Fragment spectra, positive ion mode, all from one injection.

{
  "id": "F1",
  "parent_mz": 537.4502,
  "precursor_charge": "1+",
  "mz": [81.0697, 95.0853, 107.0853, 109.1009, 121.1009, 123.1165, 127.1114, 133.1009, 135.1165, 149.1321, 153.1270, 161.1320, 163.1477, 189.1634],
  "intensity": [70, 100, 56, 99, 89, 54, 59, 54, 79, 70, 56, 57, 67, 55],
  "ann": ["C6H9+", "C7H11+", "C8H11+", "C8H13+", "", "C9H15+", "C8H15O+", "C10H13+", "C10H15+", "C11H17+", "C10H17O+", "C12H17+", "C12H19+", "C14H21+"]
}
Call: Best ion formula, uncertain: C33H61O5+. Another ion of the same compound would help confirm this. It comes off at 348 s.

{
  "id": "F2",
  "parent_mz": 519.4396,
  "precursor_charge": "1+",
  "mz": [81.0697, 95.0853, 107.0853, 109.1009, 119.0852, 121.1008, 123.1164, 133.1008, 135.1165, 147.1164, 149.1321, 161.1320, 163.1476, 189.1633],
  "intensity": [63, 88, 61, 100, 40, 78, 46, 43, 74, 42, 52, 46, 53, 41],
  "ann": ["C6H9+", "C7H11+", "C8H11+", "C8H13+", "C9H11+", "", "C9H15+", "C10H13+", "C10H15+", "C11H15+", "C11H17+", "C12H17+", "C12H19+", "C14H21+"]
}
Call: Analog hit: Panaxatriol | CC1(C)CCCC(C)(C2CCC3(C)C2C(O)CC2C4(C)CCC(O)C(C)(C)C4C(O)CC23C)O1 | [M+H]+ | delta +42.0470 | +C3H6. Ion C33H59O4+, neutral C33H58O4. The link is tentative. It comes off at 348 s.

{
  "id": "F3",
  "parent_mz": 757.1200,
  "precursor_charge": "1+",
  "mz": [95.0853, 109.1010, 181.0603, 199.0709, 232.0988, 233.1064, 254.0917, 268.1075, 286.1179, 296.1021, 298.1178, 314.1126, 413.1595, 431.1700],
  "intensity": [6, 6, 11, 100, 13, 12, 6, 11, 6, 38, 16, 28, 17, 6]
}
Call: Formula C32H32N6O8S4, ion [M+H]+. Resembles Verticillin D (c1ccc2c(c1)C1(C34c5ccccc5NC3N3C(=O)C5(C(C)O)SSC3(C(=O)N5C)C4O)C(N2)N2C(=O)C3(C(C)O)SSC2(C(=O)N3C)C1O) but not peak for peak; possibly an isomer. It comes off at 349 s.

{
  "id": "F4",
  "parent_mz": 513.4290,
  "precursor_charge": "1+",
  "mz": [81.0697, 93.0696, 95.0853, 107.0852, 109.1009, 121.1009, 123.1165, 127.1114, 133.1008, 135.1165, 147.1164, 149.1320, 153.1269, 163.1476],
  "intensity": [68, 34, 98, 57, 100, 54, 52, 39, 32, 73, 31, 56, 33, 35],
  "ann": ["C6H9+", "C7H9+", "C7H11+", "C8H11+", "C8H13+", "", "C9H15+", "C8H15O+", "C10H13+", "C10H15+", "C11H15+", "C11H17+", "C10H17O+", "C12H19+"]
}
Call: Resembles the [M+H]+ spectrum of Uvaol (CC1CCC2(CO)CCC3(C)C(=CCC4C5(C)CCC(O)C(C)(C)C5CCC43C)C2C1C, m/z 443.3884); the precursor differs by +C4H6O. So [M+H]+ of C34H56O3. It comes off at 350 s.

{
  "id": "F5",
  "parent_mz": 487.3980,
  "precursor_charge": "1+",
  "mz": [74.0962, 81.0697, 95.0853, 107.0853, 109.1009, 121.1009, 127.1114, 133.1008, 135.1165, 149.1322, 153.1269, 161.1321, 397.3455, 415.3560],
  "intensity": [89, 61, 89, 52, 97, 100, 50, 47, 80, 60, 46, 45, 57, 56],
  "ann": ["", "C6H9+", "C7H11+", "C8H11+", "C8H13+", "", "C8H15O+", "C10H13+", "C10H15+", "C11H17+", "C10H17O+", "C12H17+", "C28H45O+ (loss of H10O5)", "C28H47O2+ (loss of H8O4)"]
}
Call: Ion C28H55O6+, likely [M+H]+ of C28H54O6; structure open. It comes off at 351 s.

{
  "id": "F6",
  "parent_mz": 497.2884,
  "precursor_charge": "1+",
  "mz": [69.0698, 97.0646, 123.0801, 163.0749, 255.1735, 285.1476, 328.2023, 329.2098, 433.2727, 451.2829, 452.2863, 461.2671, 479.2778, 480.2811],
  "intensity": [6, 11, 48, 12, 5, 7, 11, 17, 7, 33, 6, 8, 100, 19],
  "ann": ["C5H9+", "C6H9O+", "C8H11O+", "C10H11O2+", "C18H23O+", "C18H21O3+", "C21H28O3+•", "C21H29O3+ (loss of C9H12O3)", "C29H37O3+ (loss of CH2O2 + H2O)", "C29H39O4+ (loss of CH2O2)", "", "C30H37O4+ (loss of 2 H2O)", "C30H39O5+ (loss of H2O)", ""]
}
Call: Composition C30H41O6+; not identified further. It comes off at 358 s.

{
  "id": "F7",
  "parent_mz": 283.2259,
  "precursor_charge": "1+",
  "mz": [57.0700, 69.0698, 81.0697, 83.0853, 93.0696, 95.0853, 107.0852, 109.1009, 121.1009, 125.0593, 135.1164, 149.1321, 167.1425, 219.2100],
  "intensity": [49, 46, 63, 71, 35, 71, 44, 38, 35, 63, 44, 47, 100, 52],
  "ann": ["C4H9+", "C5H9+", "C6H9+", "C6H11+", "C7H9+ (loss of C10H22O3)", "C7H11+ (loss of C10H20O3)", "C8H11+ (loss of C9H20O3)", "C8H13+ (loss of C9H18O3)", "", "C7H9O2+ (loss of C10H22O)", "C10H15+ (loss of C7H16O3)", "C11H17+ (loss of C6H14O3)", "C11H19O+ (loss of C6H12O2)", "C16H27+ (loss of CH2O2 + H2O)"]
}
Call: Composition C17H31O3+; not identified further. It comes off at 363 s.

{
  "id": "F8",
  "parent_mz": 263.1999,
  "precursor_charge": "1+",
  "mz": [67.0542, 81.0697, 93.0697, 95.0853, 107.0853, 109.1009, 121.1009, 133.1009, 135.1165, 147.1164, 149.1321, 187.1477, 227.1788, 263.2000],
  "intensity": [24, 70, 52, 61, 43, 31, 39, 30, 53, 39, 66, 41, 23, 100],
  "ann": ["C5H7+ (loss of C12H20O2)", "C6H9+ (loss of C11H18O2)", "C7H9+ (loss of C10H18O2)", "C7H11+ (loss of C10H16O2)", "C8H11+ (loss of C9H16O2)", "C8H13+ (loss of C9H14O2)", "", "C10H13+ (loss of C7H14O2)", "C10H15+ (loss of C7H12O2)", "C11H15+ (loss of C6H12O2)", "C11H17+ (loss of C6H10O2)", "C14H19+ (loss of C3H8O2)", "C17H23+ (loss of 2 H2O)", "precursor"]
}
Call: Composition C17H27O2+; not identified further. It comes off at 366 s.

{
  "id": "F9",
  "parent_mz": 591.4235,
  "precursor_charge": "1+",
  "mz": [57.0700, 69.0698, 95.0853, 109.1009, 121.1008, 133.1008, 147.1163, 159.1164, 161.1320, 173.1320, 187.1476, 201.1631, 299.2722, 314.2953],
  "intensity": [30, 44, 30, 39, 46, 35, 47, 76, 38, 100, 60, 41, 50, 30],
  "ann": ["C4H9+", "C5H9+", "C7H11+", "C8H13+", "", "C10H13+", "C11H15+", "C12H15+", "C12H17+", "C13H17+", "C14H19+", "C15H21+", "C22H35+", "C23H38+•"]
}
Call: Composition C35H59O7+; not identified further. It comes off at 368 s.

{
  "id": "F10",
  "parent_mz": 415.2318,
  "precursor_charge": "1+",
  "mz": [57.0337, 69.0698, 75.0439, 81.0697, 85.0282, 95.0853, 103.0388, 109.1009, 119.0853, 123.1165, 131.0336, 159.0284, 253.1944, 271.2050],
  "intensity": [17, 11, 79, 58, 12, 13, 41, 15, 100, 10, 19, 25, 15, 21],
  "ann": ["C3H5O+", "C5H9+", "C3H7O2+", "C6H9+", "C4H5O2+", "C7H11+", "C4H7O3+", "C8H13+", "C9H11+", "C9H15+", "C5H7O4+", "C6H7O5+", "C19H25+ (loss of C2H10O8)", "C19H27O+ (loss of C2H8O7)"]
}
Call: Best ion formula, uncertain: C21H35O8+. It comes off at 370 s.

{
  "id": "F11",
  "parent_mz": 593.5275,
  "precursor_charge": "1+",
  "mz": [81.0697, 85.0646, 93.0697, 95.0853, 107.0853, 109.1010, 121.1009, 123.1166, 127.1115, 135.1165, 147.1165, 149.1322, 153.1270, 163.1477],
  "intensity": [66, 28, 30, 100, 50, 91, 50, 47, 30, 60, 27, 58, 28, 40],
  "ann": ["C6H9+", "C5H9O+", "C7H9+", "C7H11+", "C8H11+", "C8H13+", "", "C9H15+", "C8H15O+", "C10H15+", "C11H15+", "C11H17+", "C10H17O+", "C12H19+"]
}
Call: Best ion formula, uncertain: C41H69O2+. It comes off at 373 s.

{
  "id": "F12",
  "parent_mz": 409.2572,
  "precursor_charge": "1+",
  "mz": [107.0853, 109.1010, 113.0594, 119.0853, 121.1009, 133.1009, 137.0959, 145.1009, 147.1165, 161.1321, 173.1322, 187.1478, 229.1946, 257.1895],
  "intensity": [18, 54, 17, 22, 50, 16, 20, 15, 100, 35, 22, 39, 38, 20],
  "ann": ["C8H11+", "C8H13+", "C6H9O2+", "C9H11+", "", "C10H13+", "C9H13O+", "C11H13+", "C11H15+", "C12H17+", "C13H17+", "C14H19+", "C17H25+ (loss of C6H12O6)", "C18H25O+ (loss of C5H12O5)"]
}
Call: Ion C23H37O6+, likely [M+H]+ of C23H36O6; structure open. It comes off at 374 s.

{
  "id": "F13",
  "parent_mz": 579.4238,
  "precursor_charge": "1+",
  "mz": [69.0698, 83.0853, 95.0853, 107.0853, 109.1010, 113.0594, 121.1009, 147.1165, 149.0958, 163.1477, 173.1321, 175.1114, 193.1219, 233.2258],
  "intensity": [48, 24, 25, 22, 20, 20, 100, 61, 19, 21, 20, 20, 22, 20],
  "ann": ["C5H9+", "C6H11+", "C7H11+", "C8H11+", "C8H13+", "C6H9O2+", "", "C11H15+", "C10H13O+", "C12H19+", "C13H17+", "C12H15O+", "C12H17O2+", "C17H29+"]
}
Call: Ion C34H59O7+, likely [M+H]+ of C34H58O7; structure open. It comes off at 376 s.

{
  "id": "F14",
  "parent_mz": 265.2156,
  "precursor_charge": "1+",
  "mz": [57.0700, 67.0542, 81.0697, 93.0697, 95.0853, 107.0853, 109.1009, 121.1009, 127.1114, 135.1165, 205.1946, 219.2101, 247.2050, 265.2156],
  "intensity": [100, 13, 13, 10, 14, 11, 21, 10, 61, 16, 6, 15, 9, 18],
  "ann": ["C4H9+", "C5H7+ (loss of C12H22O2)", "C6H9+ (loss of C11H20O2)", "C7H9+ (loss of C10H20O2)", "C7H11+ (loss of C10H18O2)", "C8H11+ (loss of C9H18O2)", "C8H13+ (loss of C9H16O2)", "", "C8H15O+ (loss of C9H14O)", "C10H15+ (loss of C7H14O2)", "C15H25+ (loss of C2H4O2)", "C16H27+ (loss of CH2O2)", "C17H27O+ (loss of H2O)", "precursor"]
}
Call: Composition C17H29O2+; not identified further. It comes off at 377 s.

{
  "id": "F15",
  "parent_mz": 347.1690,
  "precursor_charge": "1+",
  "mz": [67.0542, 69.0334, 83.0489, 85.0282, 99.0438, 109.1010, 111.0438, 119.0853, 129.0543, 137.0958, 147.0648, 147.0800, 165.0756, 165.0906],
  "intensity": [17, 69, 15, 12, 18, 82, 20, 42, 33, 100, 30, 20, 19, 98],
  "ann": ["C5H7+", "C4H5O+", "C5H7O+", "C4H5O2+", "C5H7O2+", "C8H13+", "C6H7O2+", "C9H11+", "C6H9O3+", "C9H13O+", "C6H11O4+", "C10H11O+", "C6H13O5+ (loss of C10H14O3)", "C10H13O2+ (loss of C6H14O6)"]
}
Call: Ion C16H27O8+, likely [M+H]+ of C16H26O8; structure open. It comes off at 377 s.

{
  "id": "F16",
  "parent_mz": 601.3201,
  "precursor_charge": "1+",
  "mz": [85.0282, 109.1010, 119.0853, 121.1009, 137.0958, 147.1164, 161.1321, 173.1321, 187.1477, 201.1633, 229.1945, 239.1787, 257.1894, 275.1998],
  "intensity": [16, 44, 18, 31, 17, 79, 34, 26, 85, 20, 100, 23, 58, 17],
  "ann": ["C4H5O2+", "C8H13+", "C9H11+", "", "C9H13O+", "C11H15+", "C12H17+", "C13H17+", "C14H19+", "C15H21+", "C17H25+", "C18H23+", "C18H25O+", "C18H27O2+"]
}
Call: Composition C30H49O12+; not identified further. It comes off at 378 s.

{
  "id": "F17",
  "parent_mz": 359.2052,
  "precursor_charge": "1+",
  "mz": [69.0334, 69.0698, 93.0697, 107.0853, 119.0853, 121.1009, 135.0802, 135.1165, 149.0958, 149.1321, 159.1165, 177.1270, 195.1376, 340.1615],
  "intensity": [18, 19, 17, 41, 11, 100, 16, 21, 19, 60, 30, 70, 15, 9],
  "ann": ["C4H5O+", "C5H9+", "C7H9+", "C8H11+", "C9H11+", "", "C9H11O+", "C10H15+", "C10H13O+", "C11H17+", "C12H15+", "C12H17O+ (loss of C6H14O6)", "C12H19O2+ (loss of C6H12O5)", ""]
}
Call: Ion C18H31O7+, likely [M+H]+ of C18H30O7; structure open. It comes off at 378 s.

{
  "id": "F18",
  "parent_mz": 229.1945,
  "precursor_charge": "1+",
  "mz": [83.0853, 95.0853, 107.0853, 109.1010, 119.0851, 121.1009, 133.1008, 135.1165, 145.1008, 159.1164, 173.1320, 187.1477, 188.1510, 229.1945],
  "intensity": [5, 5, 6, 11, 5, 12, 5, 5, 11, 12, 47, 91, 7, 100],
  "ann": ["C6H11+ (loss of C11H14)", "C7H11+ (loss of C10H14)", "C8H11+ (loss of C9H14)", "C8H13+ (loss of C9H12)", "C9H11+ (loss of C8H14)", "", "C10H13+ (loss of C7H12)", "C10H15+ (loss of C7H10)", "C11H13+ (loss of C6H12)", "C12H15+ (loss of C5H10)", "C13H17+ (loss of C4H8)", "C14H19+ (loss of C3H6)", "", "precursor"]
}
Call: Composition C17H25+; not identified further. It comes off at 378 s.

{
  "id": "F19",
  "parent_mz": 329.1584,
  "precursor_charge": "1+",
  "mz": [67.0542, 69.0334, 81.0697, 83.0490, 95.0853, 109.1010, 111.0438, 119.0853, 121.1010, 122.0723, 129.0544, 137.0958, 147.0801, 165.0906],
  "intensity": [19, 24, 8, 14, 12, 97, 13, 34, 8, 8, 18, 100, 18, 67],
  "ann": ["C5H7+", "C4H5O+", "C6H9+", "C5H7O+", "C7H11+", "C8H13+", "C6H7O2+", "C9H11+", "", "", "C6H9O3+", "C9H13O+ (loss of C7H12O6)", "C10H11O+ (loss of C6H14O6)", "C10H13O2+ (loss of C6H12O5)"]
}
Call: Composition C16H25O7+; not identified further. It comes off at 378 s.

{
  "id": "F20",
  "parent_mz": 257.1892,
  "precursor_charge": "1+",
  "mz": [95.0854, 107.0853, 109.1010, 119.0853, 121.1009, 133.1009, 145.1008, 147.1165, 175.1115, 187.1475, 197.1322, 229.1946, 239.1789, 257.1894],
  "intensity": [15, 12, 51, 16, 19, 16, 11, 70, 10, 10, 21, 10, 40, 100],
  "ann": ["C7H11+ (loss of C11H14O)", "C8H11+ (loss of C10H14O)", "C8H13+ (loss of C10H12O)", "C9H11+ (loss of C9H14O)", "", "C10H13+ (loss of C8H12O)", "C11H13+ (loss of C7H12O)", "C11H15+ (loss of C7H10O)", "C12H15O+ (loss of C6H10)", "C14H19+ (loss of C4H6O)", "C15H17+ (loss of C3H8O)", "C17H25+ (loss of CO)", "C18H23+ (loss of H2O)", "precursor"]
}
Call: Composition C18H25O+; not identified further. May be an in-source fragment of F16. It comes off at 379 s.

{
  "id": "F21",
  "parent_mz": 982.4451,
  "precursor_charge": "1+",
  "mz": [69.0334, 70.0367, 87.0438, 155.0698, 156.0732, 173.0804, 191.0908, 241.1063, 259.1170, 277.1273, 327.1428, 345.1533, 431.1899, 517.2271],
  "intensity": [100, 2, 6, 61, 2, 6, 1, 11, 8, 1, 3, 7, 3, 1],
  "ann": ["C4H5O+", "", "C4H7O2+", "C8H11O3+", "", "C8H13O4+", "", "C12H17O5+", "C12H19O6+", "", "", "C16H25O8+", "", ""]
}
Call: Ion C44H72NO23+, likely [M+NH4]+ of C44H68O23; structure open. It comes off at 379 s.
Structure candidates for C44H68O23 [M+NH4]+, most likely first: CC(O)CC(=O)OC(C)CC(=O)OC(C)CC(=O)OC(C)CC(=O)OC(C)CC(=O)OC(C)CC(=O)OC(C)CC(=O)OC(C)CC(=O)OC(C)CC(=O)OC(C)CC(=O)OC(C)CC(=O)O (in silico) 19% | not listed 81%

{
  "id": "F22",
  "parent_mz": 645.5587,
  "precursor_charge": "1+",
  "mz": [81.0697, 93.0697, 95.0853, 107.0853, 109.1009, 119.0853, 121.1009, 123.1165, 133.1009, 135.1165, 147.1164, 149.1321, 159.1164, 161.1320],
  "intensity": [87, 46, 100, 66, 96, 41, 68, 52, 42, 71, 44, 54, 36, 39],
  "ann": ["C6H9+", "C7H9+", "C7H11+", "C8H11+", "C8H13+", "C9H11+", "", "C9H15+", "C10H13+", "C10H15+", "C11H15+", "C11H17+", "C12H15+", "C12H17+"]
}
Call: The ion is best explained as C45H73O2+. It comes off at 380 s.

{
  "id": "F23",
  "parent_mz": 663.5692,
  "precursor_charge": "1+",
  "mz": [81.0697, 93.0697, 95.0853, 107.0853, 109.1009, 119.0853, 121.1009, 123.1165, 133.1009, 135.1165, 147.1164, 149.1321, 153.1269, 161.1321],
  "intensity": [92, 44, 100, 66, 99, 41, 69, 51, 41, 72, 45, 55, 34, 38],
  "ann": ["C6H9+", "C7H9+", "C7H11+", "C8H11+", "C8H13+", "C9H11+", "", "C9H15+", "C10H13+", "C10H15+", "C11H15+", "C11H17+", "C10H17O+", "C12H17+"]
}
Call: Best ion formula, uncertain: C45H75O3+. It comes off at 380 s.

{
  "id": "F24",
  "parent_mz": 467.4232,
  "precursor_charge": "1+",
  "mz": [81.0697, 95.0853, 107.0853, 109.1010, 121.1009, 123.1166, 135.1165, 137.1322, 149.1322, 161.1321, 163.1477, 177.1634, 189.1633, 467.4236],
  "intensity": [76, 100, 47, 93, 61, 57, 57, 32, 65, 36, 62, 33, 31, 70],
  "ann": ["C6H9+", "C7H11+", "C8H11+", "C8H13+", "", "C9H15+", "C10H15+", "C10H17+", "C11H17+", "C12H17+", "C12H19+", "C13H21+", "C14H21+", "precursor"]
}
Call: Composition C33H55O+; not identified further. It comes off at 381 s.

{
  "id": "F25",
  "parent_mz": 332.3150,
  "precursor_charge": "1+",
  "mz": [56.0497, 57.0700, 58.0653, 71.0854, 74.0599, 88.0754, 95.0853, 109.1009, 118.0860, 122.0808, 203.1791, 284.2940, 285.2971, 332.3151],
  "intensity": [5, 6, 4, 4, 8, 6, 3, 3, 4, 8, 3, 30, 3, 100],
  "ann": ["C3H6N+", "C4H9+", "C3H8N+", "C5H11+", "C3H8NO+", "C4H10NO+", "C7H11+", "C8H13+", "C5H12NO2+", "C4H12NO3+", "", "C18H38NO+ (loss of CH4O2)", "", "precursor"]
}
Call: Composition C19H42NO3+; not identified further. Likely class: Organonitrogen compounds. It comes off at 384 s.

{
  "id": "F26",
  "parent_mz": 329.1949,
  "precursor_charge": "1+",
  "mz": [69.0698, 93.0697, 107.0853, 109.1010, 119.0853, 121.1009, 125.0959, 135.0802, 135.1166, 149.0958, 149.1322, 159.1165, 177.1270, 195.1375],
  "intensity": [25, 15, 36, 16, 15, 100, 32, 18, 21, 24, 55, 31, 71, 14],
  "ann": ["C5H9+", "C7H9+", "C8H11+", "C8H13+", "C9H11+", "", "C8H13O+", "C9H11O+ (loss of C8H18O5)", "C10H15+ (loss of C7H14O6)", "C10H13O+ (loss of C7H16O5)", "C11H17+ (loss of C6H12O6)", "C12H15+ (loss of C5H14O6)", "C12H17O+ (loss of C5H12O5)", "C12H19O2+ (loss of C5H10O4)"]
}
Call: Best ion formula, uncertain: C17H29O6+. It comes off at 384 s.

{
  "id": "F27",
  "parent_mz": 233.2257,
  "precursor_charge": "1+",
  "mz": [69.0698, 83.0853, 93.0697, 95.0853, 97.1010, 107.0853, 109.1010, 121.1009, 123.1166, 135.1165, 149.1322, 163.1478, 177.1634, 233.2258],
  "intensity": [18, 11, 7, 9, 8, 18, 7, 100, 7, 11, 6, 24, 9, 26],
  "ann": ["C5H9+ (loss of C12H20)", "C6H11+ (loss of C11H18)", "C7H9+ (loss of C10H20)", "C7H11+ (loss of C10H18)", "C7H13+ (loss of C10H16)", "C8H11+ (loss of C9H18)", "C8H13+ (loss of C9H16)", "", "C9H15+ (loss of C8H14)", "C10H15+ (loss of C7H14)", "C11H17+ (loss of C6H12)", "C12H19+ (loss of C5H10)", "C13H21+ (loss of C4H8)", "precursor"]
}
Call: Composition C17H29+; not identified further. It comes off at 385 s.

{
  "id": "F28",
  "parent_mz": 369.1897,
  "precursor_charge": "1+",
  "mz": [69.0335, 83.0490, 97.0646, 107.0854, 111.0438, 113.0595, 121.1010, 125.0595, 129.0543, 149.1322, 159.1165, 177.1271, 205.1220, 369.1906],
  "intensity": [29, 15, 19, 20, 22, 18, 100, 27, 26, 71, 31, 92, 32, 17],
  "ann": ["C4H5O+", "C5H7O+", "C6H9O+", "C8H11+", "C6H7O2+", "C6H9O2+", "", "C7H9O2+", "C6H9O3+", "C11H17+", "C12H15+", "C12H17O+ (loss of C7H12O6)", "C13H17O2+ (loss of C6H12O5)", "precursor"]
}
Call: Composition C19H29O7+; not identified further. It comes off at 386 s.

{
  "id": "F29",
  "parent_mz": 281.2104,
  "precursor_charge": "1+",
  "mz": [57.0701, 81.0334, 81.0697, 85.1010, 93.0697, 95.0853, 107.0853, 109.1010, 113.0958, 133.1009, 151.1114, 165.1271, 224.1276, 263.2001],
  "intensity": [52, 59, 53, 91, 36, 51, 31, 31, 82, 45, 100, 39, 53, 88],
  "ann": ["C4H9+", "C5H5O+", "C6H9+", "C6H13+ (loss of C11H16O3)", "C7H9+ (loss of C10H20O3)", "C7H11+ (loss of C10H18O3)", "C8H11+ (loss of C9H18O3)", "C8H13+ (loss of C9H16O3)", "C7H13O+ (loss of C10H16O2)", "C10H13+ (loss of C7H16O3)", "C10H15O+ (loss of C7H14O2)", "C11H17O+ (loss of C6H12O2)", "", "C17H27O2+ (loss of H2O)"]
}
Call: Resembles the [M+H-H2O]+ spectrum of FA 18:3;O2 (m/z 293.2111); the precursor differs by -C. Ion formula C17H29O3+. Treat the relationship as a lead only. It comes off at 386 s.

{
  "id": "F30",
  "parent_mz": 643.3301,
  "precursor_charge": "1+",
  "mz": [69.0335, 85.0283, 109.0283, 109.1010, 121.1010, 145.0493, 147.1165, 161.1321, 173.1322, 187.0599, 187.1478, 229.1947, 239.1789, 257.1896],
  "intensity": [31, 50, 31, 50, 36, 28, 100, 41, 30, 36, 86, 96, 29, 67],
  "ann": ["C4H5O+", "C4H5O2+", "C6H5O2+", "C8H13+", "", "C6H9O4+", "C11H15+", "C12H17+", "C13H17+", "C8H11O5+", "C14H19+", "C17H25+", "C18H23+", "C18H25O+"]
}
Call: Composition C32H51O13+; not identified further. It comes off at 390 s.

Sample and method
Species: Alternaria
Mass spectrometer: Q Exactive
Run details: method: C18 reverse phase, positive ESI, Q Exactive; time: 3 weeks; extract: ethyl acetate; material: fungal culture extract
Dataset: Chemical and Genetic Fungal Diversity
Repository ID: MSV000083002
